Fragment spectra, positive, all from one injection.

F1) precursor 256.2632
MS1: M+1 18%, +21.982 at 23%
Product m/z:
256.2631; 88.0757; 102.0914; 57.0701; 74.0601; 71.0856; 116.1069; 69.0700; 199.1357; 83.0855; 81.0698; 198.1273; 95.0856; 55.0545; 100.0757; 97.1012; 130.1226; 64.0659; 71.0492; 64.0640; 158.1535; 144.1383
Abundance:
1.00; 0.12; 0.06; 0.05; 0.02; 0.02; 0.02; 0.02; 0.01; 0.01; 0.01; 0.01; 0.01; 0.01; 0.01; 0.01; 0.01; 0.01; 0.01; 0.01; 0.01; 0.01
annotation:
C16H34NO+ (precursor); C4H10NO+; C5H12NO+; C4H9+; C3H8NO+; C5H11+; C6H14NO+; C5H9+; -; C6H11+; C6H9+; -; C7H11+; C4H7+; C5H10NO+; C7H13+; C7H16NO+; -; C4H7O+; -; -; -
Annotation: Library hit: Palmitamide; C16H33NO; [M+H]+; O=C(N)CCCCCCCCCCCCCCC. Shorthand FA 16:0 amide. Chain isomers are possible. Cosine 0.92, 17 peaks. Eluted at 10.6 min. Collision energy 40.

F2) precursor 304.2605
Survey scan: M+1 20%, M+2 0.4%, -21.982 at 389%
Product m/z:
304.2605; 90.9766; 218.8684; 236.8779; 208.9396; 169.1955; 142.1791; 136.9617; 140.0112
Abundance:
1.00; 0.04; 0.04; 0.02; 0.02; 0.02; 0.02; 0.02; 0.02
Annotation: No annotation. Eluted at 10.5 min. Collision energy 40.

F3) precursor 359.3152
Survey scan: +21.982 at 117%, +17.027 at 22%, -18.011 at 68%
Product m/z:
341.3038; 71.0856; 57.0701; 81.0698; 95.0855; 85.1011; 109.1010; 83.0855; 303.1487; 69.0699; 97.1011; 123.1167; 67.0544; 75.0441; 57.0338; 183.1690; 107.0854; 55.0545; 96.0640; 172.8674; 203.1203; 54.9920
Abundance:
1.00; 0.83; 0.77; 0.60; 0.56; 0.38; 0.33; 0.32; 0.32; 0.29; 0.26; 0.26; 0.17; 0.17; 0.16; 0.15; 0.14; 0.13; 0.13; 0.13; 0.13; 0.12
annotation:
C21H41O3+ (loss of H2O); C5H11+; C4H9+; C6H9+; C7H11+; C6H13+; C8H13+; C6H11+; -; C5H9+; C7H13+; C9H15+; C5H7+; C3H7O2+; C3H5O+; -; C8H11+; C4H7+; -; -; -; -
Annotation: [M+H]+ of C21H42O4. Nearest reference: MG 18:0; the fit is partial. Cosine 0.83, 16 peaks. Eluted at 10.5 min. Collision energy 40.

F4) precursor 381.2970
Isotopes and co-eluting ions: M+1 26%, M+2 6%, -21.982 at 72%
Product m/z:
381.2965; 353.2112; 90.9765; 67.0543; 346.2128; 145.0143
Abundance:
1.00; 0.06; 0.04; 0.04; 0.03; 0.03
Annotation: No annotation. Eluted at 10.6 min. Collision energy 40.

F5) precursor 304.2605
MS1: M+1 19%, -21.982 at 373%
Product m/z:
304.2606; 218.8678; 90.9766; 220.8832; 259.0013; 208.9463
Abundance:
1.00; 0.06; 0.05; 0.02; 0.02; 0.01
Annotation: No confident match or formula. Eluted at 10.7 min. Collision energy 40.

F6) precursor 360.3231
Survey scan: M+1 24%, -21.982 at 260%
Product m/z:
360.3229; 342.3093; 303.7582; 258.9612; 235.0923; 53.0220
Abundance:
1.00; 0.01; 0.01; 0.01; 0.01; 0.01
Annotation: No annotation. Eluted at 10.8 min. Collision energy 40.

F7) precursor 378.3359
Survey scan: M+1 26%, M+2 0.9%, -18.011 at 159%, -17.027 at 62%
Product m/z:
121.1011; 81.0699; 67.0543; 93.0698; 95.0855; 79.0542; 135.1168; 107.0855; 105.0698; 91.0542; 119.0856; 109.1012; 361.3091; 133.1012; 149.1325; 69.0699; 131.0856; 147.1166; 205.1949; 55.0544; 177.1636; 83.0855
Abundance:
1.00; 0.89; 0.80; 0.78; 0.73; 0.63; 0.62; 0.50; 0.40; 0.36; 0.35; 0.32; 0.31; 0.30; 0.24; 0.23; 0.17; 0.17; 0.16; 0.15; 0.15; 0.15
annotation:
C9H13+; C6H9+; C5H7+; C7H9+; C7H11+; C6H7+; C10H15+; C8H11+; C8H9+; C7H7+; C9H11+; C8H13+; C24H41O2+ (loss of NH3); C10H13+; C11H17+; C5H9+; C10H11+; C11H15+; C15H25+; C4H7+; C13H21+; C6H11+
Annotation: Ion formula C24H44NO2+; adduct and structure open. Eluted at 10.5 min. Collision energy 40.

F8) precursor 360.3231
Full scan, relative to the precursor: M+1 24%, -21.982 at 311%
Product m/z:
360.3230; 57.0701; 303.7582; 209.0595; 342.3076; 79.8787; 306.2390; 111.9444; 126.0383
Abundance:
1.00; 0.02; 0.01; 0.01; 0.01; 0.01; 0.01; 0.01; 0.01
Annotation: No annotation. Eluted at 10.9 min. Collision energy 40.

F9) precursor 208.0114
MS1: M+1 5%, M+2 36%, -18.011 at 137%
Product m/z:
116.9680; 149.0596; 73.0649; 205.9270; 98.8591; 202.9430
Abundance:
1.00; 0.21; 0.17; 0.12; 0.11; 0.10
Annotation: No annotation. Eluted at 10.9 min. Collision energy 40.

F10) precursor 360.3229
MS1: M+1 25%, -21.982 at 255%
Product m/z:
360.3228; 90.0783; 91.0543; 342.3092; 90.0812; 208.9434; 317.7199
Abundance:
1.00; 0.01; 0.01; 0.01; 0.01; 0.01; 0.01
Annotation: Unknown. Eluted at 10.6 min. Collision energy 40.

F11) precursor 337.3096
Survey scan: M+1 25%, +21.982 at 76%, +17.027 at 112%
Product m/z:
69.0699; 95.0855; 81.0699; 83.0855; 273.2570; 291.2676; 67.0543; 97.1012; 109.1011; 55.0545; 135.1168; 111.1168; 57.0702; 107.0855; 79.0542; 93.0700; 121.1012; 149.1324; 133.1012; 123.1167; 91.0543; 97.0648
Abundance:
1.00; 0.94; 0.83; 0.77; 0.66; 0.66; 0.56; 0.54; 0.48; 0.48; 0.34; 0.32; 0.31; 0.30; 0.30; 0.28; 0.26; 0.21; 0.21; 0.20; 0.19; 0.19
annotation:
C5H9+; C7H11+; C6H9+; C6H11+; C20H33+ (loss of C2H8O2); C20H35O+ (loss of C2H6O); C5H7+; C7H13+; C8H13+; C4H7+; C10H15+; C8H15+; C4H9+; C8H11+; C6H7+; C7H9+; C9H13+; C11H17+; C10H13+; C9H15+; C7H7+; C6H9O+
Annotation: Ion formula C22H41O2+; adduct and structure open. Eluted at 10.6 min. Collision energy 40.

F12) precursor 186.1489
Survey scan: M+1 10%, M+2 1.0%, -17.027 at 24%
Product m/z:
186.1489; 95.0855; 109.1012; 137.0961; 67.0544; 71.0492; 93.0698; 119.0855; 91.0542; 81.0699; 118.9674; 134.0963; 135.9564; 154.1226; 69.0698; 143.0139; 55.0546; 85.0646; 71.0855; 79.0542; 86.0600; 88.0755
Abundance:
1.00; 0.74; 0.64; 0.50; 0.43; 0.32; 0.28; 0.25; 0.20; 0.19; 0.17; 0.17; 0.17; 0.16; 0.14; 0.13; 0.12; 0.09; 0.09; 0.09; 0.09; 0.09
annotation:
C10H20NO2+ (precursor); C7H11+ (loss of C3H9NO2); C8H13+ (loss of C2H7NO2); C9H13O+ (loss of CH7NO); C5H7+; C4H7O+; C7H9+ (loss of C3H11NO2); C9H11+ (loss of CH9NO2); C7H7+ (loss of C3H13NO2); C6H9+; -; C9H12N+ (loss of CH8O2); -; C9H16NO+ (loss of CH4O); C5H9+; -; C4H7+; C5H9O+; C5H11+; C6H7+; C4H8NO+; C4H10NO+ (loss of C6H10O)
Annotation: C10H20NO2+; most likely C10H19NO2 as [M+H]+. No structure assigned. Eluted at 10.8 min. Collision energy 40.
Ranked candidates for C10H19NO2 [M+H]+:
- methyl 2-[1-(aminomethyl)cyclohexyl]acetate, COC(=O)CC1(CN)CCCCC1 (26%)
- Atagabalin, CC1CC(CN)(CC(=O)O)CC1C (6%)
- none of these (68%)

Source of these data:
Organism or sample type: Homo sapiens
Mass spectrometer: Thermo Q Exactive HF-X Orbitrap
Method: reversed phase C18, positive mode
Material: monocytes (cultured cells)
Treatment: beta-glucan
This injection: sample source: Cultured cells; chromatography: Reversed phase; ACQUITY UPLC BEH C18 (100 x 2.1mm,1.7um)
Dataset: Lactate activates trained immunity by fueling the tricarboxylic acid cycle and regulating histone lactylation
